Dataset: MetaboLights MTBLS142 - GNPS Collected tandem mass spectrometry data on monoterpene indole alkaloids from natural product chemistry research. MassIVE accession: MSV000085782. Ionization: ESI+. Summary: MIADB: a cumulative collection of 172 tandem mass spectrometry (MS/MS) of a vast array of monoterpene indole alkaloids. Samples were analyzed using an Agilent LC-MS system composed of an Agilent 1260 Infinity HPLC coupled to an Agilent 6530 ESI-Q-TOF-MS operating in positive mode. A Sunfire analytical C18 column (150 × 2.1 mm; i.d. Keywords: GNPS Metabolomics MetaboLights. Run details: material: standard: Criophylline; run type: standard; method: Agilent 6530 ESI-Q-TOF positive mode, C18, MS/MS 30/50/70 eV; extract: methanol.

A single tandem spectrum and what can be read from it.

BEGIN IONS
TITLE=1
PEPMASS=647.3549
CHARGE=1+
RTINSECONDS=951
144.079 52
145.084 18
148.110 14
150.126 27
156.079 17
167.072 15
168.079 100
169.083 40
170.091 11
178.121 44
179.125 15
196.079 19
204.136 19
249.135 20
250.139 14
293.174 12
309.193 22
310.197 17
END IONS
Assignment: Criophylline, C40H46N4O4, [M+H]+, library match (level 2). SMILES N1=C2C(C(=O)OC)CC3(CC)C4OC4C(c4ccc5c(c4)C4CCN6CC7OC7C7(CC)CCC4(N5)C67)N4CCC2(c2ccccc21)C43.
Peaks: 144.079 = C10H10N+; 150.126 = C10H16N+; 156.079 = C11H10N+; 167.072 = C9H11O3+; 168.079 = C12H10N+; 170.091 = C7H12N3O2+; 178.121 = C11H16NO+; 249.135 = C12H17N4O2+
